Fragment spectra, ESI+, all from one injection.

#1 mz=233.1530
[72.0437, 3]
[131.0853, 5] = C10H11+
[145.0636, 3] = C10H9O+ loss of C5H12O
[145.1008, 6] = C11H13+ loss of C4H8O2
[149.0586, 3] = C9H9O2+ loss of C6H12
[149.0952, 4] = C10H13O+ loss of C5H8O
[159.0804, 7] = C11H11O+ loss of C4H10O
[159.1164, 14] = C12H15+ loss of C3H6O2
[173.0958, 9] = C12H13O+ loss of C3H8O
[173.1322, 10] = C13H17+ loss of C2H4O2
[177.0905, 4] = C11H13O2+ loss of C4H8
[187.1116, 6] = C13H15O+ loss of C2H6O
[187.1478, 5] = C14H19+ loss of CH2O2
[189.0549, 4]
[189.1263, 3] = C13H17O+ loss of C2H4O
[191.1052, 3] = C12H15O2+ loss of C3H6
[191.1416, 4] = C13H19O+ loss of C2H2O
[201.0902, 7]
[201.1259, 3] = C14H17O+ loss of CH4O
[205.0851, 3]
[205.1005, 6]
[205.1215, 4] = C13H17O2+ loss of C2H4
[209.0369, 3]
[215.1051, 5]
[215.1427, 6] = C15H19O+ loss of H2O
[218.0717, 3]
[218.1086, 5]
[233.1525, 100] = C15H21O2+ (precursor)
Annotation: Ion formula C15H21O2+; adduct and structure open. (p = 1.00). Retention time: 812 s.

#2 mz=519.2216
[69.0696, 20] = C5H9+
[73.0646, 4] = C4H9O+
[99.0072, 4] = C4H3O3+
[149.0231, 74] = C8H5O3+
[167.0334, 5] = C8H7O4+
[185.0804, 7] = C9H13O4+
[217.0856, 64] = C13H13O3+
[221.0801, 10] = C12H13O4+
[235.0961, 17] = C13H15O4+
[249.0754, 100] = C13H13O5+
[253.1068, 10] = C13H17O5+
[267.0860, 58] = C13H15O6+
[335.1487, 33] = C18H23O6+
Annotation: Precursor ion composition C27H35O10+; no structure assigned. Retention time: 1037 s.

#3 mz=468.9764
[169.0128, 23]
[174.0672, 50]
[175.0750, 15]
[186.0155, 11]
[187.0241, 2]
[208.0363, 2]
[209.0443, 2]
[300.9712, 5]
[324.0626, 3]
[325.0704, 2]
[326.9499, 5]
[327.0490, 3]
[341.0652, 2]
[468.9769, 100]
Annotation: Not annotated. Retention time: 798 s.

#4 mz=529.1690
[69.0695, 4]
[149.0229, 100] = C8H5O3+
[193.0490, 25] = C10H9O4+
[217.0854, 21] = C13H13O3+
[261.1114, 7] = C15H17O4+
[341.0645, 9] = C18H13O7+
[359.0752, 9] = C18H15O8+
[427.1370, 5] = C23H23O8+
Annotation: Best ion formula, uncertain: C27H29O11+. (p = 0.65). Retention time: 909 s.

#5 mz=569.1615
[99.0074, 9] = C4H3O3+
[135.0788, 9]
[149.0230, 25] = C8H5O3+
[157.0478, 7]
[167.0312, 5] = C6H8NaO4+
[193.0488, 21] = C10H9O4+
[196.1333, 20]
[207.0635, 13]
[217.0843, 6] = C13H13O3+
[279.1220, 22] = C15H19O5+
[291.0459, 9] = C12H12NaO7+
[315.8976, 5]
[507.2809, 5]
[511.1552, 49] = C25H28NaO10+ loss of C2H2O2
[569.1580, 100] = C27H30NaO12+ (precursor)
Annotation: Likely formula C27H30O12 ([M+Na]+, ion C27H30NaO12+). (p = 0.95). Retention time: 910 s.

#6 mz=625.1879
[56.9278, 3]
[103.1100, 3]
[114.0276, 5]
[149.0235, 15] = C8H5O3+
[171.0056, 6]
[173.9521, 3]
[193.0491, 6] = C10H9O4+
[209.8835, 4]
[217.0864, 9]
[225.0331, 3]
[249.0756, 6] = C13H13O5+
[257.0783, 9] = C13H14NaO4+
[269.0648, 5] = C12H13O7+
[277.2057, 3]
[291.0477, 7]
[320.9960, 3]
[321.1812, 3] = C20H26NaO2+
[335.1505, 8]
[337.1282, 11] = C17H21O7+
[342.7599, 6]
[359.1105, 10] = C19H19O7+
[437.4271, 4]
[467.1364, 4]
[523.1557, 6] = C26H28NaO10+
[525.1364, 30]
[567.1838, 45] = C30H31O11+ loss of H3NaO2
[593.0038, 3]
[625.1875, 100] = C30H34NaO13+ (precursor)
Annotation: Likely formula C30H34O13 ([M+Na]+, ion C30H34NaO13+). (p = 0.94). Retention time: 1035 s.

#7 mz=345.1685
[109.0640, 14] = C7H9O+
[161.0949, 12] = C11H13O+
[197.0944, 11]
[213.1261, 11] = C15H17O+
[215.1048, 10]
[225.1264, 16] = C16H17O+
[225.1628, 10] = C17H21+
[239.1057, 11] = C16H15O2+
[239.1425, 18] = C17H19O+
[241.1217, 12] = C16H17O2+
[243.1361, 14]
[253.1210, 13] = C17H17O2+ loss of C3H8O3
[257.1159, 11] = C16H17O3+ loss of C4H8O2
[257.1528, 12] = C17H21O2+ loss of C3H4O3
[259.1315, 15] = C16H19O3+ loss of C4H6O2
[267.1384, 18]
[271.1297, 18]
[271.1681, 15] = C18H23O2+ loss of C2H2O3
[281.1523, 18] = C19H21O2+ loss of CH2O2 + H2O
[285.1196, 12]
[285.1481, 28] = C18H21O3+ loss of C2H4O2
[287.1271, 22] = C17H19O4+ loss of C3H6O
[299.1277, 10] = C18H19O4+ loss of C2H6O
[299.1634, 36] = C19H23O3+ loss of CH2O2
[303.1586, 13] = C18H23O4+ loss of C2H2O
[309.1474, 12] = C20H21O3+ loss of 2 H2O
[327.1583, 28] = C20H23O4+ loss of H2O
[345.1670, 100] = C20H25O5+ (precursor)
Annotation: Ion formula C20H25O5+; adduct and structure open. (p = 0.99). Retention time: 640 s.

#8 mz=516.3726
[57.0331, 39] = C3H5O+
[59.0489, 34] = C3H7O+
[73.0275, 12] = C3H5O2+
[73.0639, 5] = C4H9O+
[75.0437, 100] = C3H7O2+
[89.0588, 5] = C4H9O2+
[91.0378, 14] = C3H7O3+
[97.0636, 16] = C6H9O+
[99.0795, 8] = C6H11O+
[113.0243, 5]
[113.0583, 7]
[115.0749, 35] = C6H11O2+
[117.0906, 22] = C6H13O2+
[133.0855, 96] = C6H13O3+
[137.0220, 7] = C7H5O3+
[151.0744, 5] = C9H11O2+
[173.1158, 8] = C9H17O3+
[191.1259, 13]
[243.9526, 5]
[266.1733, 13] = C15H24NO3+
[321.6813, 5]
[352.1967, 5]
[416.2778, 10]
[436.8658, 5]
[480.1796, 6]
[480.2952, 8]
[498.3180, 37]
[500.4052, 5]
Annotation: Likely formula C24H50O10 ([M+NH4]+, ion C24H54NO10+). (p = 0.93). Retention time: 652 s.

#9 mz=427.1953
[59.0488, 11] = C3H7O+
[73.0643, 4] = C4H9O+
[145.0856, 4]
[149.0229, 100] = C8H5O3+
[163.0385, 38] = C9H7O3+
[189.0540, 23] = C11H9O3+
[207.0646, 61] = C11H11O4+
[221.0801, 29] = C12H13O4+
[247.0959, 6] = C14H15O4+
[265.1054, 4]
[311.1116, 4] = C15H19O7+
[323.1479, 25] = C17H23O6+
[351.1428, 13] = C18H23O7+ loss of C3H8O2
Annotation: Likely formula C21H30O9 ([M+H]+, ion C21H31O9+). Class: Benzene and substituted derivatives. (p = 0.88). Retention time: 879 s.

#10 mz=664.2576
[73.0643, 42] = C4H9O+
[87.0431, 8] = C4H7O2+
[117.0542, 17] = C5H9O3+
[145.0852, 23] = C7H13O3+
[149.0227, 99] = C8H5O3+
[163.0384, 81] = C9H7O3+
[179.1707, 5]
[186.1357, 5]
[189.0541, 58] = C11H9O3+
[193.0479, 26]
[207.0651, 24] = C11H11O4+
[221.0781, 4]
[249.0747, 46] = C13H13O5+
[261.1113, 8] = C15H17O4+
[267.0875, 25] = C16H13NO3+•
[283.0806, 39] = C13H15O7+
[293.1005, 17] = C15H17O6+
[307.1165, 100] = C16H19O6+
[323.1113, 66] = C16H19O7+
[337.1269, 14] = C17H21O7+
[341.0648, 24] = C18H13O7+
[355.0795, 39] = C19H15O7+
[369.0951, 16] = C20H17O7+
[385.0886, 15]
[569.1741, 5]
[572.9854, 5]
[580.5284, 5]
[653.7499, 5]
Annotation: Ion formula C32H42NO14+; adduct and structure open. (p = 0.94). Retention time: 1085 s.

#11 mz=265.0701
[135.0438, 4] = C8H7O2+
[149.0231, 35] = C8H5O3+
[163.0387, 51] = C9H7O3+
[193.0494, 4] = C10H9O4+ loss of C3H4O2
[207.0285, 8] = C10H7O5+ loss of C3H6O
[207.0648, 11] = C11H11O4+ loss of C2H2O2
[221.0441, 100] = C11H9O5+ loss of C2H4O
[265.0701, 75] = C13H13O6+ (precursor)
Annotation: Ion formula C13H13O6+; adduct and structure open. (p = 0.91). Retention time: 768 s.

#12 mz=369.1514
[73.0644, 4] = C4H9O+
[138.9998, 4] = C4H4NaO4+
[145.0857, 4] = C7H13O3+
[167.0676, 9] = C7H12NaO3+
[185.0782, 6] = C7H14NaO4+
[225.0730, 34] = C9H14NaO5+
[283.0784, 33] = C11H16NaO7+ loss of C5H10O
[323.1624, 1]
[369.1515, 100] = C16H26NaO8+ (precursor)
Annotation: Likely formula C16H26O8 ([M+Na]+, ion C16H26NaO8+). (p = 0.98). Retention time: 710 s.

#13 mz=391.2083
[105.0332, 2] = C7H5O+
[107.0843, 1] = C8H11+
[119.0842, 1] = C9H11+
[143.0837, 1]
[149.0231, 15] = C8H5O3+
[159.0443, 2] = C10H7O2+
[161.0947, 1] = C11H13O+
[173.0942, 1]
[187.0739, 1] = C12H11O2+
[189.0525, 1] = C9H10NaO3+
[189.1264, 1] = C13H17O+
[197.0942, 1]
[197.1301, 1]
[199.1109, 1] = C14H15O+
[201.0883, 1] = C11H14NaO2+
[203.1039, 1] = C11H16NaO2+
[225.1265, 1]
[229.1210, 1]
[243.0999, 1]
[257.1144, 1] = C14H18NaO3+
[259.1324, 2]
[272.9381, 1]
[277.0844, 2]
[287.9577, 1]
[333.9685, 2]
[373.1946, 1]
[383.9967, 1]
[391.2078, 100] = C20H32NaO6+ (precursor)
Annotation: Ion formula C20H32NaO6+; adduct and structure open. (p = 0.91). Retention time: 864 s.

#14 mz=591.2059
[69.0695, 6] = C5H9+
[149.0229, 100] = C8H5O3+
[193.0490, 38] = C10H9O4+
[217.0853, 32] = C13H13O3+
[255.0854, 7] = C12H15O6+
[261.1111, 6] = C15H17O4+
[269.0648, 10] = C12H13O7+
[295.0809, 3]
[323.1487, 7] = C17H23O6+
[337.1250, 5]
[341.0653, 14] = C18H13O7+
[359.0758, 5] = C18H15O8+
[383.1115, 7] = C21H19O7+
[385.0899, 7] = C20H17O8+
[401.1231, 4] = C21H21O8+
[427.1374, 4] = C23H23O8+
[447.2915, 3]
[519.3129, 6]
Annotation: Ion formula C29H35O13+; adduct and structure open. (p = 0.93). Retention time: 913 s.

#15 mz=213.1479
[57.0696, 27] = C4H9+
[83.0853, 4] = C6H11+
[109.0647, 5] = C7H9O+
[111.0801, 4] = C7H11O+
[121.1008, 3]
[127.0751, 100] = C7H11O2+ loss of C5H10O
[129.0701, 3]
[139.0753, 10] = C8H11O2+ loss of C4H10O
[143.0853, 5] = C11H11+ loss of CH10O3
[157.0647, 4]
[157.1010, 11]
[167.0858, 5]
[171.0804, 7]
[171.1167, 10]
[171.1385, 4]
[185.0597, 4]
[185.0960, 14]
[185.1316, 10]
[195.0809, 3]
[195.1177, 7]
[195.1376, 48] = C12H19O2+ loss of H2O
[198.1035, 6]
Annotation: Likely formula C12H20O3 ([M+H]+, ion C12H21O3+). (p = 0.94). Retention time: 822 s.

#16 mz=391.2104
[95.0488, 9] = C6H7O+
[109.0643, 6] = C7H9O+
[109.1009, 64] = C8H13+
[121.0646, 12] = C8H9O+
[123.0434, 6] = C7H7O2+
[123.0799, 6] = C8H11O+
[135.0803, 8] = C9H11O+
[149.0230, 29] = C8H5O3+
[149.0590, 8] = C9H9O2+
[151.0748, 6] = C9H11O2+
[159.1161, 5] = C12H15+
[161.0957, 5] = C11H13O+
[163.1114, 5] = C11H15O+
[167.0701, 11] = C9H11O3+
[173.0955, 5] = C12H13O+
[187.1110, 5] = C13H15O+
[225.1270, 6] = C16H17O+
[243.1368, 5] = C16H19O2+
[285.1481, 6] = C18H21O3+
[291.1947, 22] = C18H27O3+
[317.1745, 13] = C19H25O4+ loss of C3H6O2
[327.1944, 9] = C21H27O3+ loss of CH2O2 + H2O
[329.1718, 6]
[331.1530, 6] = C19H23O5+ loss of C3H8O
[355.1902, 40] = C22H27O4+ loss of 2 H2O
[373.1618, 6]
[373.2005, 27] = C22H29O5+ loss of H2O
[391.2120, 100] = C22H31O6+ (precursor)
Annotation: Ion formula C22H31O6+; adduct and structure open. (p = 1.00). Retention time: 628 s.

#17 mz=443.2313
[149.0230, 29] = C8H5O3+
[150.0260, 1]
[189.0543, 6] = C11H9O3+
[193.0492, 3]
[233.0799, 2]
[341.0649, 8]
[342.0671, 1]
[385.0932, 1]
[399.1689, 1] = C25H23N2O3+ loss of C3H8
[443.2322, 100] = C28H31N2O3+ (precursor)
Annotation: Ion formula C28H31N2O3+; adduct and structure open. (p = 0.98). Retention time: 831 s.

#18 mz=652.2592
[59.0489, 8] = C3H7O+
[73.0647, 8] = C4H9O+
[106.0661, 6]
[117.0545, 46] = C5H9O3+
[130.0452, 7]
[134.0267, 5]
[148.9366, 6]
[149.0228, 100] = C8H5O3+
[163.0387, 90] = C9H7O3+
[171.0434, 9] = C11H7O2+
[189.0542, 70] = C11H9O3+
[193.0489, 66] = C10H9O4+
[207.0648, 15] = C11H11O4+
[233.0808, 11] = C13H13O4+
[255.0862, 32] = C12H15O6+
[280.0607, 6]
[281.1033, 6]
[283.0802, 35] = C13H15O7+
[295.1172, 66] = C15H19O6+
[309.0965, 27] = C15H17O7+
[309.1328, 13] = C16H21O6+
[323.1122, 53] = C16H19O7+
[341.0634, 26]
[385.0915, 19] = C20H17O8+
[443.1326, 14] = C23H23O9+
[482.5662, 6]
[588.8572, 7]
[635.2041, 6]
Annotation: Likely formula C31H38O14 ([M+NH4]+, ion C31H42NO14+). (p = 0.95). Retention time: 980 s.

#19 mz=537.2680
[69.0697, 11] = C5H9+
[79.0538, 20] = C6H7+
[91.0537, 25] = C7H7+
[93.0694, 11] = C7H9+
[97.0642, 29] = C6H9O+
[105.0691, 27] = C8H9+
[107.0487, 12] = C7H7O+
[117.0696, 27] = C9H9+
[119.0851, 46] = C9H11+
[121.0645, 14] = C8H9O+
[123.0438, 11] = C7H7O2+
[131.0489, 14] = C9H7O+
[131.0850, 14] = C10H11+
[145.0644, 21] = C10H9O+
[145.1007, 100] = C11H13+
[147.0800, 26] = C10H11O+
[149.0228, 36] = C8H5O3+
[149.0592, 13] = C9H9O2+
[149.0957, 10] = C10H13O+
[163.1111, 11] = C11H15O+
[173.0953, 29] = C12H13O+
[189.0549, 19] = C11H9O3+
[191.1062, 14] = C12H15O2+
[193.0490, 48] = C10H9O4+
[207.0653, 13] = C11H11O4+
[251.0905, 10] = C13H15O5+
[255.0854, 18] = C12H15O6+
[295.1169, 20] = C15H19O6+
Annotation: Ion formula C28H41O10+; adduct and structure open. (p = 0.97). Retention time: 841 s.

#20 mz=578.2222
[59.0488, 8] = C3H7O+
[69.0697, 11] = C5H9+
[117.0542, 52] = C5H9O3+
[149.0230, 55] = C8H5O3+
[163.0387, 40] = C9H7O3+
[193.0490, 100] = C10H9O4+
[199.0748, 7] = C13H11O2+
[207.0633, 8]
[211.0595, 3]
[217.0853, 40] = C13H13O3+
[249.1115, 4]
[261.1115, 10] = C15H17O4+
[279.1216, 42] = C15H19O5+
[283.0795, 17] = C13H15O7+
[309.0962, 5] = C15H17O7+
[341.0644, 33] = C18H13O7+
[351.1425, 15] = C18H23O7+
[359.0753, 51] = C18H15O8+
[373.0889, 6]
[415.1387, 19] = C22H23O8+
[427.1359, 8]
[441.1531, 6] = C24H25O8+
[543.1773, 9]
Annotation: Likely formula C28H32O12 ([M+NH4]+, ion C28H36NO12+). (p = 0.96). Retention time: 1030 s.

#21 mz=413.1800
[59.0488, 9] = C3H7O+
[73.0644, 4]
[145.0855, 4] = C7H13O3+
[149.0230, 100] = C8H5O3+
[189.0542, 13] = C11H9O3+
[207.0648, 99] = C11H11O4+
[265.1063, 7] = C14H17O5+
[297.0970, 8]
[323.1478, 5] = C17H23O6+ loss of C3H6O3
[337.1274, 25] = C17H21O7+ loss of C3H8O2
Annotation: Likely formula C20H28O9 ([M+H]+, ion C20H29O9+). (p = 0.85). Retention time: 746 s.

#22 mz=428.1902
[59.0493, 4]
[62.0897, 3]
[68.9036, 5]
[73.0645, 100] = C4H9O+
[87.0438, 18] = C4H7O2+
[95.9685, 5]
[99.0852, 4]
[132.9739, 5]
[145.0858, 49] = C7H13O3+
[149.0236, 16] = C8H5O3+
[152.0214, 4]
[163.0390, 14] = C9H7O3+
[189.0547, 12] = C11H9O3+
[211.1036, 4]
[221.0798, 22] = C12H13O4+
[249.0747, 23] = C13H13O5+
[267.0872, 18]
[307.1168, 41] = C16H19O6+
[311.1131, 4]
[366.4317, 4]
Annotation: Likely formula C20H26O9 ([M+NH4]+, ion C20H30NO9+). (p = 0.98). Retention time: 933 s.

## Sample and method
Source given for the study: environmental samples
Instrument: Q Exactive
Preparation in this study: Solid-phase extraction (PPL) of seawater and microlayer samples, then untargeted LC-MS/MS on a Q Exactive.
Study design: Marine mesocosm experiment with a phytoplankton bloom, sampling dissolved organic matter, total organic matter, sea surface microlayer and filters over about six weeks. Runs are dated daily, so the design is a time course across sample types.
Material: dissolved organic matter
Extract: solid-phase extraction (PPL)
Setting: seaspray mesocosm
Dataset: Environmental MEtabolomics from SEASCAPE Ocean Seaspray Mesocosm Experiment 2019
